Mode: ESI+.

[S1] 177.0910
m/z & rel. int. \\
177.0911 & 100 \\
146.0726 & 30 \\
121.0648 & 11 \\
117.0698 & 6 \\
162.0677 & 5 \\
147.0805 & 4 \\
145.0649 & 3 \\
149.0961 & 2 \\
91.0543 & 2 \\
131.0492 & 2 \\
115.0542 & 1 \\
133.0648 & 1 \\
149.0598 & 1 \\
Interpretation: Ion formula C11H13O2+; adduct and structure open. Confidence 1.00. Retention 5.1 min.
Peak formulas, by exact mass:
  m/z 91.0543 C7H7+
  m/z 115.0542 C9H7+
  m/z 117.0698 C9H9+
  m/z 121.0648 C8H9O+
  m/z 131.0492 C9H7O+
  m/z 145.0649 C10H9O+
  m/z 146.0726 C10H10O+•
  m/z 147.0805 C10H11O+
  m/z 149.0961 C10H13O+
  m/z 162.0677 C10H10O2+•
  m/z 177.0911 C11H13O2+ precursor

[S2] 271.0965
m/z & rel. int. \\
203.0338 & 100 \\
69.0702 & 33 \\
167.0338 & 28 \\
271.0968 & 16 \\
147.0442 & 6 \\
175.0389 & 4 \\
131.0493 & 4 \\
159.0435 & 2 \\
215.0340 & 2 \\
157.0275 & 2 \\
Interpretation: Ion C16H15O4+, likely [M+H]+ of C16H14O4; structure open. Confidence 0.82. Retention 5.1 min.
Structure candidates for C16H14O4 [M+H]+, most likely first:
  Imperatorin, CC(C)=CCOc1c2occc2cc2ccc(=O)oc12: 25%
  not listed: 75%
Peak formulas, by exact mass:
  m/z 69.0702 C5H9+
  m/z 147.0442 C9H7O2+
  m/z 167.0338 C8H7O4+
  m/z 175.0389 C10H7O3+
  m/z 203.0338 C11H7O4+
  m/z 271.0968 C16H15O4+ precursor

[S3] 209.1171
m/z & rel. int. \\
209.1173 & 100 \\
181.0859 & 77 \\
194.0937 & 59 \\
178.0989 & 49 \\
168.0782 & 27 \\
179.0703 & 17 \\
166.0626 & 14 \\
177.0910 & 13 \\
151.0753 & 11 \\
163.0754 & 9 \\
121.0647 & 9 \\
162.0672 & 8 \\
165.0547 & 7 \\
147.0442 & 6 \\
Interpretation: Ion formula C12H17O3+; adduct and structure open. Confidence 1.00. Retention 5.2 min.
Structure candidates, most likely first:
  alpha-Asarone, CC=Cc1cc(OC)c(OC)cc1OC as [M+H]+: 6%
  Isoelemicin, CC=Cc1cc(OC)c(OC)c(OC)c1 as [M+H]+: 6%
  1-(3,4,5-trimethoxyphenyl)propan-2-ol, COc1cc(CC(C)O)cc(OC)c1OC as [M+H-H2O]+ (in silico): 3%
  not listed: 85%
Peak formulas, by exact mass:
  m/z 121.0647 C8H9O+
  m/z 147.0442 C9H7O2+
  m/z 151.0753 C9H11O2+
  m/z 162.0672 C10H10O2+•
  m/z 163.0754 C10H11O2+
  m/z 165.0547 C9H9O3+
  m/z 166.0626 C9H10O3+•
  m/z 168.0782 C9H12O3+•
  m/z 177.0910 C11H13O2+
  m/z 178.0989 C11H14O2+•
  m/z 179.0703 C10H11O3+
  m/z 181.0859 C10H13O3+
  m/z 194.0937 C11H14O3+•
  m/z 209.1173 C12H17O3+ precursor

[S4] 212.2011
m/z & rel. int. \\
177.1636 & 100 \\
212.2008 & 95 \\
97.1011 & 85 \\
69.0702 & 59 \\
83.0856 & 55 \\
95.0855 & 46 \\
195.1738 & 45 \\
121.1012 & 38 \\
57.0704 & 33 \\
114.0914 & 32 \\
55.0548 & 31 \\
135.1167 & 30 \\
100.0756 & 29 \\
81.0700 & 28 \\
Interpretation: Ion formula C13H26NO+; adduct and structure open. Confidence 1.00. Retention 5.7 min.
Peak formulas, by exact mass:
  m/z 55.0548 C4H7+
  m/z 57.0704 C4H9+
  m/z 69.0702 C5H9+
  m/z 81.0700 C6H9+
  m/z 83.0856 C6H11+
  m/z 95.0855 C7H11+
  m/z 97.1011 C7H13+
  m/z 100.0756 C5H10NO+
  m/z 114.0914 C6H12NO+
  m/z 135.1167 C10H15+
  m/z 177.1636 C13H21+
  m/z 195.1738 C13H23O+
  m/z 212.2008 C13H26NO+ precursor

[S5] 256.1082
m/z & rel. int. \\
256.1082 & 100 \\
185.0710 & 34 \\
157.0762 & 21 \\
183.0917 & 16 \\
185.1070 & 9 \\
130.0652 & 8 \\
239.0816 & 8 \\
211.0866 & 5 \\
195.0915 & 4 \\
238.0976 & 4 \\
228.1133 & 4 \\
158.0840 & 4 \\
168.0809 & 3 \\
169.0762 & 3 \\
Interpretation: Ion formula C14H14N3O2+; adduct and structure open. Confidence 1.00. Retention 4.9 min.
Peak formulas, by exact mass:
  m/z 130.0652 C9H8N+
  m/z 157.0762 C10H9N2+
  m/z 158.0840 C10H10N2+•
  m/z 168.0809 C12H10N+
  m/z 169.0762 C11H9N2+
  m/z 183.0917 C12H11N2+
  m/z 185.0710 C11H9N2O+
  m/z 185.1070 C12H13N2+
  m/z 195.0915 C13H11N2+
  m/z 211.0866 C13H11N2O+
  m/z 228.1133 C13H14N3O+
  m/z 238.0976 C14H12N3O+
  m/z 239.0816 C14H11N2O2+
  m/z 256.1082 C14H14N3O2+ precursor

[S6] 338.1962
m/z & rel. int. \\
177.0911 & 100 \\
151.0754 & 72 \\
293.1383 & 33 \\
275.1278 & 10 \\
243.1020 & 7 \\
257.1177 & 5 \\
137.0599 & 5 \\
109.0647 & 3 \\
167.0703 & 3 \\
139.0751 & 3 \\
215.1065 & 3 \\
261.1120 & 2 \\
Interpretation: Ion formula C18H28NO5+; adduct and structure open. Confidence 0.97. Retention 5.1 min.
Peak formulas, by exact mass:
  m/z 137.0599 C8H9O2+
  m/z 151.0754 C9H11O2+
  m/z 177.0911 C11H13O2+
  m/z 243.1020 C15H15O3+
  m/z 257.1177 C16H17O3+
  m/z 275.1278 C16H19O4+
  m/z 293.1383 C16H21O5+

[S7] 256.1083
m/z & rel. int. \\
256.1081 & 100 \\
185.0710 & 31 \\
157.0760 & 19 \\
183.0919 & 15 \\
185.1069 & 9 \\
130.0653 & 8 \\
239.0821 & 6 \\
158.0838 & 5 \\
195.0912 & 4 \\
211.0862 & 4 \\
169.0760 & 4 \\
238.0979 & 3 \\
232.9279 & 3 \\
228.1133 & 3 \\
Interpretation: Ion formula C14H14N3O2+; adduct and structure open. Confidence 1.00. Retention 4.1 min.
Peak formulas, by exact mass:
  m/z 130.0653 C9H8N+
  m/z 157.0760 C10H9N2+
  m/z 158.0838 C10H10N2+•
  m/z 169.0760 C11H9N2+
  m/z 183.0919 C12H11N2+
  m/z 185.0710 C11H9N2O+
  m/z 185.1069 C12H13N2+
  m/z 195.0912 C13H11N2+
  m/z 211.0862 C13H11N2O+
  m/z 228.1133 C13H14N3O+
  m/z 238.0979 C14H12N3O+
  m/z 239.0821 C14H11N2O2+
  m/z 256.1081 C14H14N3O2+ precursor

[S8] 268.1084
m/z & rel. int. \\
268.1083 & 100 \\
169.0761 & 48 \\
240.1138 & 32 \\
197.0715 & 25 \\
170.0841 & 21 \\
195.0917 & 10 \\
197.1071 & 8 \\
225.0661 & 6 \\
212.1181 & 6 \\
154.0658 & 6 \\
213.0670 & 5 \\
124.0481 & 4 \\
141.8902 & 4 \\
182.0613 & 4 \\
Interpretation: Ion formula C15H14N3O2+; adduct and structure open. Confidence 1.00. Retention 4.9 min.
Peak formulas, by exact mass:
  m/z 154.0658 C11H8N+
  m/z 169.0761 C11H9N2+
  m/z 170.0841 C11H10N2+•
  m/z 195.0917 C13H11N2+
  m/z 197.0715 C12H9N2O+
  m/z 197.1071 C13H13N2+
  m/z 212.1181 C13H14N3+
  m/z 225.0661 C13H9N2O2+
  m/z 240.1138 C14H14N3O+
  m/z 268.1083 C15H14N3O2+ precursor

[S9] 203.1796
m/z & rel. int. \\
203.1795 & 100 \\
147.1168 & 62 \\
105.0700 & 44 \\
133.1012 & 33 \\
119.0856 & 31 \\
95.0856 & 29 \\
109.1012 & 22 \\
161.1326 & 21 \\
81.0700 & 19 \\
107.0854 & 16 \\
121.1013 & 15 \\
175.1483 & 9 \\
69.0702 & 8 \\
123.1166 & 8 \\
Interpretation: Ion formula C15H23+; adduct and structure open. Confidence 1.00. Retention 5.4 min.
Peak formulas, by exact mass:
  m/z 69.0702 C5H9+
  m/z 81.0700 C6H9+
  m/z 95.0856 C7H11+
  m/z 105.0700 C8H9+
  m/z 107.0854 C8H11+
  m/z 109.1012 C8H13+
  m/z 119.0856 C9H11+
  m/z 121.1013 C9H13+
  m/z 123.1166 C9H15+
  m/z 133.1012 C10H13+
  m/z 147.1168 C11H15+
  m/z 161.1326 C12H17+
  m/z 175.1483 C13H19+
  m/z 203.1795 C15H23+ precursor

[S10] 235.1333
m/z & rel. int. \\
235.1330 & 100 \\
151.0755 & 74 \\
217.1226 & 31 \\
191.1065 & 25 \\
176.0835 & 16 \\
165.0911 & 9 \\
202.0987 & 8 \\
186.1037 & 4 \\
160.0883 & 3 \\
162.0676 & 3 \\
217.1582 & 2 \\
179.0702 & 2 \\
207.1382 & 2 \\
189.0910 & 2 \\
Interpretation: Ion formula C14H19O3+; adduct and structure open. Confidence 1.00. Retention 4.0 min.
Peak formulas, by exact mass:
  m/z 151.0755 C9H11O2+
  m/z 165.0911 C10H13O2+
  m/z 176.0835 C11H12O2+•
  m/z 191.1065 C12H15O2+
  m/z 202.0987 C13H14O2+•
  m/z 217.1226 C14H17O2+
  m/z 235.1330 C14H19O3+ precursor

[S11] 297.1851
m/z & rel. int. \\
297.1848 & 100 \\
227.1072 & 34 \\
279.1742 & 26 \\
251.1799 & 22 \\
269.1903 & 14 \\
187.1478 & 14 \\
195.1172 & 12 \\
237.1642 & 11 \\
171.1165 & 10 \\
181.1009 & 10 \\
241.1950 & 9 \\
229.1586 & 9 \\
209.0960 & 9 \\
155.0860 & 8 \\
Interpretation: Ion formula C20H25O2+; adduct and structure open. Confidence 1.00. Retention 5.0 min.
Peak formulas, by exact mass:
  m/z 155.0860 C12H11+
  m/z 171.1165 C13H15+
  m/z 181.1009 C14H13+
  m/z 187.1478 C14H19+
  m/z 195.1172 C15H15+
  m/z 209.0960 C15H13O+
  m/z 227.1072 C15H15O2+
  m/z 229.1586 C16H21O+
  m/z 237.1642 C18H21+
  m/z 241.1950 C18H25+
  m/z 251.1799 C19H23+
  m/z 269.1903 C19H25O+
  m/z 279.1742 C20H23O+
  m/z 297.1848 C20H25O2+ precursor

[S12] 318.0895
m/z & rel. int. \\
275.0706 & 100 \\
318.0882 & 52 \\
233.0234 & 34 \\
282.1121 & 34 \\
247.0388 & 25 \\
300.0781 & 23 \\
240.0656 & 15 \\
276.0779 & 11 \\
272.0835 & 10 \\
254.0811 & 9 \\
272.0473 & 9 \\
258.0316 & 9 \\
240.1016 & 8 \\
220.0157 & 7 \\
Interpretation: Ion formula C17H17ClNO3+; adduct and structure open. Confidence 0.99. Retention 5.7 min.
Peak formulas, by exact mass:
  m/z 220.0157 C11H7ClNO2+
  m/z 233.0234 C12H8ClNO2+•
  m/z 240.0656 C14H10NO3+
  m/z 240.1016 C15H14NO2+
  m/z 247.0388 C13H10ClNO2+•
  m/z 254.0811 C15H12NO3+
  m/z 258.0316 C14H9ClNO2+
  m/z 272.0473 C15H11ClNO2+
  m/z 272.0835 C16H15ClNO+
  m/z 275.0706 C15H14ClNO2+•
  m/z 276.0779 C15H15ClNO2+
  m/z 282.1121 C17H16NO3+
  m/z 300.0781 C17H15ClNO2+
  m/z 318.0882 C17H17ClNO3+ precursor

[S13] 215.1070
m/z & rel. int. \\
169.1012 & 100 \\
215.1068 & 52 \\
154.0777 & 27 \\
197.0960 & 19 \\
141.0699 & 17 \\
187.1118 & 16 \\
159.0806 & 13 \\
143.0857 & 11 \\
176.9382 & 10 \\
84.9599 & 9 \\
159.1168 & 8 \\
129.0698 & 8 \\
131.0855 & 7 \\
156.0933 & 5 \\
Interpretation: Ion formula C14H15O2+; adduct and structure open. Confidence 1.00. Retention 5.6 min.
Peak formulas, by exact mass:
  m/z 129.0698 C10H9+
  m/z 131.0855 C10H11+
  m/z 141.0699 C11H9+
  m/z 143.0857 C11H11+
  m/z 154.0777 C12H10+•
  m/z 159.0806 C11H11O+
  m/z 159.1168 C12H15+
  m/z 169.1012 C13H13+
  m/z 187.1118 C13H15O+
  m/z 197.0960 C14H13O+
  m/z 215.1068 C14H15O2+ precursor

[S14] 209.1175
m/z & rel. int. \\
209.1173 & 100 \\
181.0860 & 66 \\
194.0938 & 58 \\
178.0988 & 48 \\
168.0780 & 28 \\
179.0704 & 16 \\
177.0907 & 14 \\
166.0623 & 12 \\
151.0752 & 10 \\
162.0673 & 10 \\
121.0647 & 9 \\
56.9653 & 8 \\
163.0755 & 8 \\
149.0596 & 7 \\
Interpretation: Ion formula C12H17O3+; adduct and structure open. Confidence 1.00. Retention 3.7 min.
Structure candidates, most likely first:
  alpha-Asarone, CC=Cc1cc(OC)c(OC)cc1OC as [M+H]+: 6%
  Isoelemicin, CC=Cc1cc(OC)c(OC)c(OC)c1 as [M+H]+: 6%
  1-(3,4,5-trimethoxyphenyl)propan-2-ol, COc1cc(CC(C)O)cc(OC)c1OC as [M+H-H2O]+ (in silico): 3%
  not listed: 85%
Peak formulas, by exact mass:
  m/z 121.0647 C8H9O+
  m/z 149.0596 C9H9O2+
  m/z 151.0752 C9H11O2+
  m/z 162.0673 C10H10O2+•
  m/z 163.0755 C10H11O2+
  m/z 166.0623 C9H10O3+•
  m/z 168.0780 C9H12O3+•
  m/z 177.0907 C11H13O2+
  m/z 178.0988 C11H14O2+•
  m/z 179.0704 C10H11O3+
  m/z 181.0860 C10H13O3+
  m/z 194.0938 C11H14O3+•
  m/z 209.1173 C12H17O3+ precursor

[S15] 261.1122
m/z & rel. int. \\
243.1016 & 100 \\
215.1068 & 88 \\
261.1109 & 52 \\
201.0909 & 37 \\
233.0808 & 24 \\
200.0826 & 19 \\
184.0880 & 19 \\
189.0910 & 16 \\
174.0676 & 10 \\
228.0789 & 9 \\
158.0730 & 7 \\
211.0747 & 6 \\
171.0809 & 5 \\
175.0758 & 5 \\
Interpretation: Level 3: related to the [M+H]+ ion of (R)Semivioxanthin, COc1cc(O)c2c(O)c3c(cc2c1)CC(C)OC3=O, with +H2 -O (-13.9793 Da). Formula C15H16O4, [M+H]+. The link is tentative. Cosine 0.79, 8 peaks. Retention 5.1 min.
Peak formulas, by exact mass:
  m/z 184.0880 C13H12O+•
  m/z 200.0826 C13H12O2+•
  m/z 201.0909 C13H13O2+
  m/z 211.0747 C14H11O2+
  m/z 215.1068 C14H15O2+
  m/z 243.1016 C15H15O3+
  m/z 261.1109 C15H17O4+ precursor

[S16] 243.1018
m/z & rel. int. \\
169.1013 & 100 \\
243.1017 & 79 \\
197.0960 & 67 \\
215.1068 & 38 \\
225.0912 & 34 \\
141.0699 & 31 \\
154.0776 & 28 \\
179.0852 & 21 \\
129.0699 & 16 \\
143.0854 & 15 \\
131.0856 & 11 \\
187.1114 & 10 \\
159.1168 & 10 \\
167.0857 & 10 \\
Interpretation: Ion formula C15H15O3+; adduct and structure open. Class: Prenol lipids. Confidence 1.00. Retention 5.6 min.
Peak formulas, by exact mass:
  m/z 129.0699 C10H9+
  m/z 131.0856 C10H11+
  m/z 141.0699 C11H9+
  m/z 143.0854 C11H11+
  m/z 154.0776 C12H10+•
  m/z 159.1168 C12H15+
  m/z 167.0857 C13H11+
  m/z 169.1013 C13H13+
  m/z 179.0852 C14H11+
  m/z 187.1114 C13H15O+
  m/z 197.0960 C14H13O+
  m/z 215.1068 C14H15O2+
  m/z 225.0912 C15H13O2+
  m/z 243.1017 C15H15O3+ precursor

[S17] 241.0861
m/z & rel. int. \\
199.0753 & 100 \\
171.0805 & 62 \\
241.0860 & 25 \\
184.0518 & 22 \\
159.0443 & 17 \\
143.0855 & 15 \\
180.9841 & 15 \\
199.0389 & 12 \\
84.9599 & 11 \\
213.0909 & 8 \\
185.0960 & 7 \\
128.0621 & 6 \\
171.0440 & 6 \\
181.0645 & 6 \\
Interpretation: Ion formula C15H13O3+; adduct and structure open. Confidence 0.99. Retention 4.4 min.
Peak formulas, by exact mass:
  m/z 143.0855 C11H11+
  m/z 159.0443 C10H7O2+
  m/z 171.0440 C11H7O2+
  m/z 171.0805 C12H11O+
  m/z 181.0645 C13H9O+
  m/z 184.0518 C12H8O2+•
  m/z 185.0960 C13H13O+
  m/z 199.0389 C12H7O3+
  m/z 199.0753 C13H11O2+
  m/z 213.0909 C14H13O2+
  m/z 241.0860 C15H13O3+ precursor

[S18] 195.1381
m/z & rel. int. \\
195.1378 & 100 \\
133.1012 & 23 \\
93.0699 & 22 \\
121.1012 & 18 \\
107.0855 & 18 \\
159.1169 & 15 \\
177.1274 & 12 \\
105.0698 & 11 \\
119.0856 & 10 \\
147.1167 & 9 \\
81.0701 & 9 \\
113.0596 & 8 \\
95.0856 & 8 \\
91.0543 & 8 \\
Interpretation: Ion formula C12H19O2+; adduct and structure open. Confidence 1.00. Retention 3.7 min.
Peak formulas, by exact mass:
  m/z 81.0701 C6H9+
  m/z 91.0543 C7H7+
  m/z 93.0699 C7H9+
  m/z 95.0856 C7H11+
  m/z 105.0698 C8H9+
  m/z 107.0855 C8H11+
  m/z 113.0596 C6H9O2+
  m/z 119.0856 C9H11+
  m/z 121.1012 C9H13+
  m/z 133.1012 C10H13+
  m/z 147.1167 C11H15+
  m/z 159.1169 C12H15+
  m/z 177.1274 C12H17O+
  m/z 195.1378 C12H19O2+ precursor

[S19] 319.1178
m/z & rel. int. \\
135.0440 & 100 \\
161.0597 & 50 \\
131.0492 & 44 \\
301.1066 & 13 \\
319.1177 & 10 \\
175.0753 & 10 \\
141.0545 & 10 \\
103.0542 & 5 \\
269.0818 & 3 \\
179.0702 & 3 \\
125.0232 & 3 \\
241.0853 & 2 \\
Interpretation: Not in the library, but it fragments like 7,8-dihydromethysticin (COC1=CC(=O)OC(CCc2ccc3c(c2)OCO3)C1) offset by +42.0106 = +C2H2O. That gives C17H18O6 ([M+H]+). The scaffold is a hypothesis. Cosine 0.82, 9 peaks. Retention 5.0 min.
Peak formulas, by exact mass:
  m/z 103.0542 C8H7+
  m/z 131.0492 C9H7O+
  m/z 135.0440 C8H7O2+
  m/z 161.0597 C10H9O2+
  m/z 179.0702 C10H11O3+
  m/z 241.0853 C15H13O3+
  m/z 269.0818 C16H13O4+
  m/z 301.1066 C17H17O5+
  m/z 319.1177 C17H19O6+ precursor

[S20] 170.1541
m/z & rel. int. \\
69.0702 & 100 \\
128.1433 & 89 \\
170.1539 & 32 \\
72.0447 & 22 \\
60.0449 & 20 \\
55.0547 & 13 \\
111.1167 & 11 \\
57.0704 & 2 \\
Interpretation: Ion formula C10H20NO+; adduct and structure open. Confidence 1.00. Retention 5.5 min.
Peak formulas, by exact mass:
  m/z 55.0547 C4H7+
  m/z 60.0449 C2H6NO+
  m/z 69.0702 C5H9+
  m/z 72.0447 C3H6NO+
  m/z 111.1167 C8H15+
  m/z 128.1433 C8H18N+
  m/z 170.1539 C10H20NO+ precursor

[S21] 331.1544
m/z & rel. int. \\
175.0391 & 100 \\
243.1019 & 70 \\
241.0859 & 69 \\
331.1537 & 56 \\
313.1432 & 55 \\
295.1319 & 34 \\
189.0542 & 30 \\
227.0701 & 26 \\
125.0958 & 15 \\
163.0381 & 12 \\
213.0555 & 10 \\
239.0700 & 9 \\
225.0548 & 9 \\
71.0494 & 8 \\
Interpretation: Ion formula C19H23O5+; adduct and structure open. Class: Coumarins and derivatives. Confidence 1.00. Retention 5.4 min.
Peak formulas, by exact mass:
  m/z 71.0494 C4H7O+
  m/z 125.0958 C8H13O+
  m/z 163.0381 C9H7O3+
  m/z 175.0391 C10H7O3+
  m/z 189.0542 C11H9O3+
  m/z 213.0555 C13H9O3+
  m/z 227.0701 C14H11O3+
  m/z 241.0859 C15H13O3+
  m/z 243.1019 C15H15O3+
  m/z 295.1319 C19H19O3+
  m/z 313.1432 C19H21O4+
  m/z 331.1537 C19H23O5+ precursor

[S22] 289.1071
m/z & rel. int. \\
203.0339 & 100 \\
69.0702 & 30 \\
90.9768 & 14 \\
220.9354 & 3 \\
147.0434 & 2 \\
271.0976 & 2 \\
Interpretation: Ion C16H17O5+, likely [M+H]+ of C16H16O5; structure open. Class: Coumarins and derivatives. Confidence 0.99. Retention 5.1 min.
Structure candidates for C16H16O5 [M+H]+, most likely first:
  CC(CO)CCOc1c2occc2cc2ccc(=O)oc12 (in silico): 17%
  Pranferol, CC(C)C(O)COc1c2ccoc2cc2oc(=O)ccc12: 3%
  CC(C)(O)CCOc1c2occc2cc2ccc(=O)oc12 (in silico): 3%
  not listed: 77%
Peak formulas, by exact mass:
  m/z 69.0702 C5H9+
  m/z 203.0339 C11H7O4+

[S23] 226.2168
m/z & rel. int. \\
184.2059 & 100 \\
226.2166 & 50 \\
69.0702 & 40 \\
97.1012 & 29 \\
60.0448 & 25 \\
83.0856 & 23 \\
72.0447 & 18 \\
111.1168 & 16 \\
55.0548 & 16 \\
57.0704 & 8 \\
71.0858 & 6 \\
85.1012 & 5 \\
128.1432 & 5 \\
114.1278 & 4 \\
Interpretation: Ion formula C14H28NO+; adduct and structure open. Confidence 1.00. Retention 5.4 min.
Peak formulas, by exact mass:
  m/z 55.0548 C4H7+
  m/z 57.0704 C4H9+
  m/z 60.0448 C2H6NO+
  m/z 69.0702 C5H9+
  m/z 71.0858 C5H11+
  m/z 72.0447 C3H6NO+
  m/z 83.0856 C6H11+
  m/z 85.1012 C6H13+
  m/z 97.1012 C7H13+
  m/z 111.1168 C8H15+
  m/z 128.1432 C8H18N+
  m/z 184.2059 C12H26N+
  m/z 226.2166 C14H28NO+ precursor

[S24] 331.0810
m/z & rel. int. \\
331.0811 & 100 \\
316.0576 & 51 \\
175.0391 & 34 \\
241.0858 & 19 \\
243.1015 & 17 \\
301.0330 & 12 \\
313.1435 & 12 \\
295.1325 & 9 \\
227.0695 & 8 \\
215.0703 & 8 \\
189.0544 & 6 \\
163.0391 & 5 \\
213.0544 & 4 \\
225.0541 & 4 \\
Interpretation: Ion formula C17H15O7+; adduct and structure open. Confidence 0.93. Retention 5.5 min.
Peak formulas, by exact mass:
  m/z 163.0391 C9H7O3+
  m/z 175.0391 C10H7O3+
  m/z 189.0544 C11H9O3+
  m/z 213.0544 C13H9O3+
  m/z 215.0703 C13H11O3+
  m/z 225.0541 C14H9O3+
  m/z 227.0695 C14H11O3+
  m/z 241.0858 C15H13O3+
  m/z 243.1015 C15H15O3+
  m/z 316.0576 C16H12O7+•
  m/z 331.0811 C17H15O7+ precursor

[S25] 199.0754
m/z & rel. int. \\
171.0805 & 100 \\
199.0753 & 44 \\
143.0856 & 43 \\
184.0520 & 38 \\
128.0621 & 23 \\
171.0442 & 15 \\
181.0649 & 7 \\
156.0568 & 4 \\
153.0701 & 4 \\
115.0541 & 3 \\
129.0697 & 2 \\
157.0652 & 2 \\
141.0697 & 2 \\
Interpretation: Ion formula C13H11O2+; adduct and structure open. Confidence 1.00. Retention 4.5 min.
Peak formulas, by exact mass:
  m/z 128.0621 C10H8+•
  m/z 143.0856 C11H11+
  m/z 171.0442 C11H7O2+
  m/z 171.0805 C12H11O+
  m/z 181.0649 C13H9O+
  m/z 184.0520 C12H8O2+•
  m/z 199.0753 C13H11O2+ precursor

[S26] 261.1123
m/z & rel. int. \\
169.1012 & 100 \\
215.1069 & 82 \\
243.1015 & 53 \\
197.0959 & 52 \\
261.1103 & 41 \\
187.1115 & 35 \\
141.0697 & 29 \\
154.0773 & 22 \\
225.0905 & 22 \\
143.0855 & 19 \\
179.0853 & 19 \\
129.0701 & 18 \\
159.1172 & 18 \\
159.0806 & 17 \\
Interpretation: Ion formula C15H17O4+; adduct and structure open. Confidence 1.00. Retention 5.6 min.
Peak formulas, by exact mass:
  m/z 129.0701 C10H9+
  m/z 141.0697 C11H9+
  m/z 143.0855 C11H11+
  m/z 154.0773 C12H10+•
  m/z 159.0806 C11H11O+
  m/z 159.1172 C12H15+
  m/z 169.1012 C13H13+
  m/z 179.0853 C14H11+
  m/z 187.1115 C13H15O+
  m/z 197.0959 C14H13O+
  m/z 215.1069 C14H15O2+
  m/z 225.0905 C15H13O2+
  m/z 243.1015 C15H15O3+
  m/z 261.1103 C15H17O4+ precursor

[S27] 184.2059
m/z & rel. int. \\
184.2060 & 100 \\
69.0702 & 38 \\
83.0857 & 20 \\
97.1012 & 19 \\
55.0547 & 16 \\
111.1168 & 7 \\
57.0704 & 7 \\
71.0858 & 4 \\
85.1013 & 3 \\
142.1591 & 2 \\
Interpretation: Ion formula C12H26N+; adduct and structure open. Confidence 1.00. Retention 5.5 min.
Peak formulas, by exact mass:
  m/z 55.0547 C4H7+
  m/z 57.0704 C4H9+
  m/z 69.0702 C5H9+
  m/z 71.0858 C5H11+
  m/z 83.0857 C6H11+
  m/z 85.1013 C6H13+
  m/z 97.1012 C7H13+
  m/z 111.1168 C8H15+
  m/z 142.1591 C9H20N+
  m/z 184.2060 C12H26N+ precursor

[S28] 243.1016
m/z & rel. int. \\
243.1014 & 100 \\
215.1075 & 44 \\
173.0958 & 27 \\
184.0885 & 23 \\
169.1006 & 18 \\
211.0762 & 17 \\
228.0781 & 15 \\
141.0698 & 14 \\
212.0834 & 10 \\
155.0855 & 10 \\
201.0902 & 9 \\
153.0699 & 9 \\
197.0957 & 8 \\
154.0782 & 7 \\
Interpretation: Ion formula C15H15O3+; adduct and structure open. Confidence 0.99. Retention 5.1 min.
Peak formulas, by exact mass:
  m/z 141.0698 C11H9+
  m/z 153.0699 C12H9+
  m/z 154.0782 C12H10+•
  m/z 155.0855 C12H11+
  m/z 169.1006 C13H13+
  m/z 173.0958 C12H13O+
  m/z 184.0885 C13H12O+•
  m/z 197.0957 C14H13O+
  m/z 201.0902 C13H13O2+
  m/z 211.0762 C14H11O2+
  m/z 212.0834 C14H12O2+•
  m/z 215.1075 C14H15O2+
  m/z 228.0781 C14H12O3+•
  m/z 243.1014 C15H15O3+ precursor

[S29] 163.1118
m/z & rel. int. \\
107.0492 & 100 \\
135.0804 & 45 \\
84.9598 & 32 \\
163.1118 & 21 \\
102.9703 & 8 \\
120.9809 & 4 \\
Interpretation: Ion formula C11H15O+; adduct and structure open. Confidence 0.99. Retention 5.0 min.
Peak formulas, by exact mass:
  m/z 107.0492 C7H7O+
  m/z 135.0804 C9H11O+
  m/z 163.1118 C11H15O+ precursor

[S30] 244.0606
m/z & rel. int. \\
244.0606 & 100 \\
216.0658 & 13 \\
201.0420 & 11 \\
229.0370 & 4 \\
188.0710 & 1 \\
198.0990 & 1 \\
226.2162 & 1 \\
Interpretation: Ion C13H10NO4+, likely [M+H]+ of C13H9NO4; structure open. Confidence 0.83. Retention 5.6 min.
Peak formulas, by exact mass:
  m/z 188.0710 C11H10NO2+
  m/z 201.0420 C11H7NO3+•
  m/z 216.0658 C12H10NO3+
  m/z 229.0370 C12H7NO4+•
  m/z 244.0606 C13H10NO4+ precursor

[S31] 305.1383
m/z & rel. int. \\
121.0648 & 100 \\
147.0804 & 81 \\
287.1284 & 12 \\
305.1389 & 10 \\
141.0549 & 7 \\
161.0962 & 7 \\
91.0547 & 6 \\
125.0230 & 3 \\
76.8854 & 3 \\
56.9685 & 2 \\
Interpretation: Ion C17H21O5+, likely [M+H]+ of C17H20O5; structure open. Confidence 0.93. Retention 5.2 min.
Structure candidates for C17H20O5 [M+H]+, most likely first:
  COc1ccc(CCC(O)Cc2cc(OC)cc(=O)o2)cc1 (in silico): 14%
  not listed: 86%
Peak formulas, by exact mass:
  m/z 91.0547 C7H7+
  m/z 121.0648 C8H9O+
  m/z 141.0549 C7H9O3+
  m/z 147.0804 C10H11O+
  m/z 161.0962 C11H13O+
  m/z 287.1284 C17H19O4+
  m/z 305.1389 C17H21O5+ precursor

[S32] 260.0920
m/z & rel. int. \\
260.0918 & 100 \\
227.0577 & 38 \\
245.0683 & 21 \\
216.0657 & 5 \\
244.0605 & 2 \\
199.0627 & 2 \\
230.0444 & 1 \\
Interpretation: C14H13NO4, seen as [M+H]+. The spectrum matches Skimmianine, COc1ccc2c(OC)c3ccoc3nc2c1OC (MSI level 2). A positional isomer or stereoisomer could give the same spectrum. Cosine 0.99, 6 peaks. Retention 4.4 min.
Peak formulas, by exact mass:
  m/z 216.0657 C12H10NO3+
  m/z 227.0577 C13H9NO3+•
  m/z 230.0444 C12H8NO4+
  m/z 244.0605 C13H10NO4+
  m/z 245.0683 C13H11NO4+•
  m/z 260.0918 C14H14NO4+ precursor

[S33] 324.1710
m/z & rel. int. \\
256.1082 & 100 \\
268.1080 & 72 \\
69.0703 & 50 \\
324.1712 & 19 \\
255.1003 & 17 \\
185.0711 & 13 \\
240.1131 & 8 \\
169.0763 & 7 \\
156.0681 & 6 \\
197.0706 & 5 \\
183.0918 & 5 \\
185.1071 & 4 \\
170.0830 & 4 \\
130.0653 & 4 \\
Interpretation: [M+H]+, C19H21N3O2, C=CC(C)(C)c1[nH]c2ccccc2c1C=C1NC(=O)C(C)NC1=O, neoechinulin A [level 2] The isomer C=CC(C)(C)c1[nH]c2ccccc2c1Cc1[nH]c(=O)c(C)nc1O fits about as well. Retention 4.1 min.
Peak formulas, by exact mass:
  m/z 69.0703 C5H9+
  m/z 130.0653 C9H8N+
  m/z 169.0763 C11H9N2+
  m/z 183.0918 C12H11N2+
  m/z 185.0711 C11H9N2O+
  m/z 185.1071 C12H13N2+
  m/z 197.0706 C12H9N2O+
  m/z 240.1131 C14H14N3O+
  m/z 255.1003 C14H13N3O2+•
  m/z 256.1082 C14H14N3O2+
  m/z 268.1080 C15H14N3O2+
  m/z 324.1712 C19H22N3O2+ precursor

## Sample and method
Mass spectrometer: Q Exactive
Preparation in this study: Natural product library plates analysed by LC-MS/MS, Q Exactive, positive ionisation mode.
This injection: method: Q Exactive, positive mode; material: natural product library plate
Title: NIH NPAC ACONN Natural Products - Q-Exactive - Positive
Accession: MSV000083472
